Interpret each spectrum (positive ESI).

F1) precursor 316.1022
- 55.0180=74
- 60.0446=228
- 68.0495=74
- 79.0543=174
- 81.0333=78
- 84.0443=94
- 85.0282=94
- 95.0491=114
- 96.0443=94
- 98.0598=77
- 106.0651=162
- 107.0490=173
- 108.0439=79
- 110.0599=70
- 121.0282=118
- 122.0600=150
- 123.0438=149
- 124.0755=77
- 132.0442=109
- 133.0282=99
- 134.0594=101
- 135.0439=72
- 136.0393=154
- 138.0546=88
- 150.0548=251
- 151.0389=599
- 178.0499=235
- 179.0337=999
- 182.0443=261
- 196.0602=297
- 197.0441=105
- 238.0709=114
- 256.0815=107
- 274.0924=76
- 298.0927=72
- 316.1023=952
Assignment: Main product ions: 179.0337 C9H7O4+, 151.0389 C8H7O3+. The ion is C13H18NO8+. Observed at 2.9 min.

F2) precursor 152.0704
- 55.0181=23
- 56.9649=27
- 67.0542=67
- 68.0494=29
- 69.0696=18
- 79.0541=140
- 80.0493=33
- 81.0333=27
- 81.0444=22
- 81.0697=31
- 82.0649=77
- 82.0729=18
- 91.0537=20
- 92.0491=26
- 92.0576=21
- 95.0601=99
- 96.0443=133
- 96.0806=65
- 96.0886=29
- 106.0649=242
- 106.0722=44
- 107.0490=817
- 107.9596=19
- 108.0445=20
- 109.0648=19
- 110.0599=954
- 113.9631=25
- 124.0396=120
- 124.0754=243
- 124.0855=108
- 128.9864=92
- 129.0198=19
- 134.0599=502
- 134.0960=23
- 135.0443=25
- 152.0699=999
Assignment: Main product ions: 134.0599 C8H8NO+, 124.0754 C7H10NO+, 110.0599 C6H8NO+, 107.0490 C7H7O+, 106.0649 C7H8N+, 79.0541 C6H7+. The ion is C8H10NO2+. Observed at 3.0 min.

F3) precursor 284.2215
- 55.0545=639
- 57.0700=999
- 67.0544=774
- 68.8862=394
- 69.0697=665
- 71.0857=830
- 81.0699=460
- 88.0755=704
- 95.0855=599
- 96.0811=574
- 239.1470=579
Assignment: Main product ions: 71.0857 C5H11+, 67.0544 C5H7+, 57.0700 C4H9+. The ion is C16H30NO3+. Observed at 3.0 min.

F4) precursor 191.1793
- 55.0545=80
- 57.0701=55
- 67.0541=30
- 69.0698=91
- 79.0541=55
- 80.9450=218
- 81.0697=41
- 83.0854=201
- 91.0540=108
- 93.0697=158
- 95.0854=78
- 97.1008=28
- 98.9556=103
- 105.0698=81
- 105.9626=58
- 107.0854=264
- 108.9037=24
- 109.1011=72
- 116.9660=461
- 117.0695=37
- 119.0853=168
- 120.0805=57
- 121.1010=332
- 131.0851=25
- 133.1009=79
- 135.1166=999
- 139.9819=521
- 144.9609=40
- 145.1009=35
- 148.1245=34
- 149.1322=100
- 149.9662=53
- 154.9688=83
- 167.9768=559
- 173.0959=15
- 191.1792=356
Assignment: Peaks explained: 135.1166 C10H15+, 121.1010 C9H13+, 107.0854 C8H11+, 83.0854 C6H11+. The ion is C14H23+. Observed at 3.0 min.

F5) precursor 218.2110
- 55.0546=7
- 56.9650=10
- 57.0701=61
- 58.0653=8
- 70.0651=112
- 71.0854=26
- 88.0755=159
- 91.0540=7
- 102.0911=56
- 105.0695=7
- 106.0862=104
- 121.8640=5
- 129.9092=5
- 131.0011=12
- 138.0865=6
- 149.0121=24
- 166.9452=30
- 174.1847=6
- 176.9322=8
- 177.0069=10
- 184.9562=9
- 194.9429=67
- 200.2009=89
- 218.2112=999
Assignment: Fragment formulas: 106.0862 C4H12NO2+, 88.0755 C4H10NO+, 70.0651 C4H8N+. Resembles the [M+H]+ spectrum of Lauryldiethanolamine (CCCCCCCCCCCCN(CCO)CCO, m/z 274.2741); the precursor differs by -C4H8. So [M+H]+ of C12H27NO2. Most simply C4H8 fewer (shorter chain), position undetermined. The link is tentative. Observed at 3.0 min.

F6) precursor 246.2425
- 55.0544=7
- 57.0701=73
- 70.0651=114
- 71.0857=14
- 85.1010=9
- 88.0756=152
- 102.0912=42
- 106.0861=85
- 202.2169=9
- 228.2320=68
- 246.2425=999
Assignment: Fragments: 228.2320 C14H30NO+, 57.0701 C4H9+. The ion is C14H32NO2+. Observed at 3.1 min.

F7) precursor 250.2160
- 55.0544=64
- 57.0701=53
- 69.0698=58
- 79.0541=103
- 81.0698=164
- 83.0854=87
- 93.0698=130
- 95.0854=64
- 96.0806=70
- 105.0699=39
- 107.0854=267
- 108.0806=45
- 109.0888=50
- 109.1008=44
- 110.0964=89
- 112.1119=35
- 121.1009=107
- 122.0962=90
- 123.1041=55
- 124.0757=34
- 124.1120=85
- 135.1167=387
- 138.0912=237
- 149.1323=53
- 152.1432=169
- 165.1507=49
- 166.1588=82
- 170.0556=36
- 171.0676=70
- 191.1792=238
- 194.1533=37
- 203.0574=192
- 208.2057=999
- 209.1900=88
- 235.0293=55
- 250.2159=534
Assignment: Peaks explained: 208.2057 C14H26N+, 135.1167 C10H15+, 107.0854 C8H11+. The ion is C16H28NO+. Observed at 3.1 min.

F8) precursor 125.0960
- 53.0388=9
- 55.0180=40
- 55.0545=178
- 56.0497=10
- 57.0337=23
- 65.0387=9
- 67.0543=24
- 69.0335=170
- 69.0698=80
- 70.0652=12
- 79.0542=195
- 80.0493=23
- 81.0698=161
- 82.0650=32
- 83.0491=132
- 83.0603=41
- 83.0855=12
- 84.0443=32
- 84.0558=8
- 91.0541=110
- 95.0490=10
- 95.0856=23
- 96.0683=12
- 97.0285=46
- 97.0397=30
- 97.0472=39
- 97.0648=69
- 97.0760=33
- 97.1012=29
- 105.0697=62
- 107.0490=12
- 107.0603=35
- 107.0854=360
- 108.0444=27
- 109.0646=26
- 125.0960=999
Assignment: Fragment formulas: 107.0854 C8H11+, 83.0491 C5H7O+, 81.0698 C6H9+, 79.0542 C6H7+, 69.0335 C4H5O+, 55.0545 C4H7+. The ion is C8H13O+. Observed at 3.1 min.

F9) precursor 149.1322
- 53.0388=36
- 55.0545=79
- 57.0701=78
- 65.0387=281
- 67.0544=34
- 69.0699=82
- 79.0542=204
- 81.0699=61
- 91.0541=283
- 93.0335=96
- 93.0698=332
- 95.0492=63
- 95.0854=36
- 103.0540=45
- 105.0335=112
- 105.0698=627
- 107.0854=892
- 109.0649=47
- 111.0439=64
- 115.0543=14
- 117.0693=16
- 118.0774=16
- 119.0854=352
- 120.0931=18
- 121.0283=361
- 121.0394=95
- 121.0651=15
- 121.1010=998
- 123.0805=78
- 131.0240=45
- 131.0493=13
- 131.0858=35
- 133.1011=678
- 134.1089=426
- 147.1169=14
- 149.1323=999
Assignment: Peaks explained: 133.1011 C10H13+, 121.1010 C9H13+, 107.0854 C8H11+. The ion is C11H17+. Observed at 3.1 min.

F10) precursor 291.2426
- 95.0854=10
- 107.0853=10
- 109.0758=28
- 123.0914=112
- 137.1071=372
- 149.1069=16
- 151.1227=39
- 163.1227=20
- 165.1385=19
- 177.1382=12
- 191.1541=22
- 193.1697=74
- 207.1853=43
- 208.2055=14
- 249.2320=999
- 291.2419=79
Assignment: Ion formula probably C18H31N2O+. Observed at 3.1 min.

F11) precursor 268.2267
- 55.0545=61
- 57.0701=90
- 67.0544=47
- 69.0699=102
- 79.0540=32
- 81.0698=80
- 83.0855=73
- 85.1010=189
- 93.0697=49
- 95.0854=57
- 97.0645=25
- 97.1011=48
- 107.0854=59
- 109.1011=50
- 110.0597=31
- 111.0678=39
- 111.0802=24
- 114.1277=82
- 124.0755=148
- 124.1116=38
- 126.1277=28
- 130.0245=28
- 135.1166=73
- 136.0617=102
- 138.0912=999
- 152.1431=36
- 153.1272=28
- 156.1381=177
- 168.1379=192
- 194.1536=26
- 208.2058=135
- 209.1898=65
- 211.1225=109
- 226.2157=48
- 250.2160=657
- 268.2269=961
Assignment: Fragment formulas: 250.2160 C16H28NO+, 168.1379 C10H18NO+, 156.1381 C9H18NO+, 138.0912 C8H12NO+, 124.0755 C7H10NO+, 85.1010 C6H13+. The ion is C16H30NO2+. Observed at 3.1 min.

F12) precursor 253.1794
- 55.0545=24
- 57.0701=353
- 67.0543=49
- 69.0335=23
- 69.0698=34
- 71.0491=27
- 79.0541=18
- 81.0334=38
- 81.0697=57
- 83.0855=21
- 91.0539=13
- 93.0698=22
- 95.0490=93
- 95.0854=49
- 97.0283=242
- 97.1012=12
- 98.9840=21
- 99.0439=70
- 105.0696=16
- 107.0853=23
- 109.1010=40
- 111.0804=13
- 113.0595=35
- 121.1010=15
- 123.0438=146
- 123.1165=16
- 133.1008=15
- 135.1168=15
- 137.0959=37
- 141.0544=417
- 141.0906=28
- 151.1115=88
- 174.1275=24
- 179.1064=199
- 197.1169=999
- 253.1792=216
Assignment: Main product ions: 197.1169 C11H17O3+, 141.0544 C7H9O3+, 57.0701 C4H9+. Likely formula C15H24O3 ([M+H]+, ion C15H25O3+). Observed at 3.2 min.
Structure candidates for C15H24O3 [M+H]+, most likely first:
5,7-ditert-butyl-8-oxabicyclo[3.2.1]octane-3,6-dione, CC(C)(C)C1C(=O)C2(C(C)(C)C)CC(=O)CC1O2: 0.09
CC(C)(C)CC(=O)C=CC=CC(=O)OC(C)(C)C (in silico): 0.04
not listed: 0.87

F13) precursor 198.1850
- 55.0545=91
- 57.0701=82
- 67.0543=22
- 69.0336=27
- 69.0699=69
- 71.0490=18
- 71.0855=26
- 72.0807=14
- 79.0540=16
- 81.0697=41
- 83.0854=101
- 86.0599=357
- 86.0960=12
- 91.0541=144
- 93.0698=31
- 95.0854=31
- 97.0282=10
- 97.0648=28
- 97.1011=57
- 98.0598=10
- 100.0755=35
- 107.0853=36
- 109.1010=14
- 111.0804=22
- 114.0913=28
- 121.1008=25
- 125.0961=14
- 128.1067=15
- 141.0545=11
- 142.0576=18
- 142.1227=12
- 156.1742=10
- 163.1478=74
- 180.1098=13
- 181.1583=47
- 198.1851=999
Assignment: Fragment formulas: 91.0541 C7H7+, 86.0599 C4H8NO+, 83.0854 C6H11+. The ion is C12H24NO+. Observed at 3.2 min.

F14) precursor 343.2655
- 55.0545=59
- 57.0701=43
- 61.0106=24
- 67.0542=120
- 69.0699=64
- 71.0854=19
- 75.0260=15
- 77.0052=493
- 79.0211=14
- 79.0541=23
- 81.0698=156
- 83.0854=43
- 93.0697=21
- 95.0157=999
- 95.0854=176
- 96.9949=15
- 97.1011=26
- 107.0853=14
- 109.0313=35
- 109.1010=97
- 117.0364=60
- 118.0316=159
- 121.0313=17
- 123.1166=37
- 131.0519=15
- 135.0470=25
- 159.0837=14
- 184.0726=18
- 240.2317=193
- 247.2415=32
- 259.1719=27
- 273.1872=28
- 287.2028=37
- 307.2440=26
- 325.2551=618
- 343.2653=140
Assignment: Fragment formulas: 325.2551 C20H37OS+, 95.0854 C7H11+, 95.0157 C2H7O2S+, 81.0698 C6H9+, 77.0052 C2H5OS+, 67.0542 C5H7+. Ion formula probably C20H39O2S+. Observed at 3.2 min.

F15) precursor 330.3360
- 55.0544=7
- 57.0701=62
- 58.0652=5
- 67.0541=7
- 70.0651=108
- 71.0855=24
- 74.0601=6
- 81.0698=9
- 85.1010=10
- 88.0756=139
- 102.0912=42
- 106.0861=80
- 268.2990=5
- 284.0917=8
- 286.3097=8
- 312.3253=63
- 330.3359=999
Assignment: Peaks explained: 312.3253 C20H42NO+, 106.0861 C4H12NO2+, 102.0912 C5H12NO+, 88.0756 C4H10NO+, 70.0651 C4H8N+, 57.0701 C4H9+. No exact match. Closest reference: Lauryldiethanolamine, CCCCCCCCCCCCN(CCO)CCO ([M+H]+ 274.2741), shifted by +56.0626 (+C4H8). Ion C20H44NO2+, neutral C20H43NO2. Suggests C4H8 more (longer chain). Observed at 3.2 min.

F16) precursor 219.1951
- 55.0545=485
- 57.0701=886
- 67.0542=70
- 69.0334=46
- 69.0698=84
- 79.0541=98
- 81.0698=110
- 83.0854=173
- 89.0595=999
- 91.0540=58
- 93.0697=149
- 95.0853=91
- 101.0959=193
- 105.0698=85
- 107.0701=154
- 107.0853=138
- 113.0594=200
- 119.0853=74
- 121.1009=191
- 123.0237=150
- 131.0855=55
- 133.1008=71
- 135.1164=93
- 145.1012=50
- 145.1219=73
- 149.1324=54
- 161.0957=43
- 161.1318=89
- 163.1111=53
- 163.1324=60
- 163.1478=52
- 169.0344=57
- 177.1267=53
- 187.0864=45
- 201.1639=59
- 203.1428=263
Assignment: Assigned ions: 57.0701 C4H9+, 55.0545 C4H7+. Likely formula C12H26O3 ([M+H]+, ion C12H27O3+). Observed at 3.3 min.
Structure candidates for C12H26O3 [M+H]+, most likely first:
1-[2-(2-butoxyethoxy)ethoxy]butane, CCCCOCCOCCOCCCC: 0.48
not listed: 0.52

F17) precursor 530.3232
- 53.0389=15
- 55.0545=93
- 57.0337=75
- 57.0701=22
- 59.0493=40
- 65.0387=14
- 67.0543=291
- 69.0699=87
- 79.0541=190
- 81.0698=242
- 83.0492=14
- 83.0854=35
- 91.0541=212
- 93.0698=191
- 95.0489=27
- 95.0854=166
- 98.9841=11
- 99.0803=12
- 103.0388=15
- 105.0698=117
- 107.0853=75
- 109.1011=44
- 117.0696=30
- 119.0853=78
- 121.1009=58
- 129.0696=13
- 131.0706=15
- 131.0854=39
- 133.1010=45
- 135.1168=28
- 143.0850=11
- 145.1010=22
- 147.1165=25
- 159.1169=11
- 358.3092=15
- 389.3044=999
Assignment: Fragments: 389.3044 C25H41O3+, 67.0543 C5H7+. [M+H]+ of LPE 22:4, C27H48NO7P (rule-based lipid annotation). Observed at 3.3 min.

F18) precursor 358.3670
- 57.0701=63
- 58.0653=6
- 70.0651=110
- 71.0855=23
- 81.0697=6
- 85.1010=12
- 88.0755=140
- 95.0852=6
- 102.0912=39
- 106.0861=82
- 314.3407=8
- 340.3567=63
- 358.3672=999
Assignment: Fragments: 340.3567 C22H46NO+, 57.0701 C4H9+. The ion is C22H48NO2+. Observed at 3.3 min.

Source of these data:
MS platform: Q Exactive
Method: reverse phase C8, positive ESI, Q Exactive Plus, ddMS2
Run type: blank
Dataset: Mice GIMap Large-Intestine Positive
Accession: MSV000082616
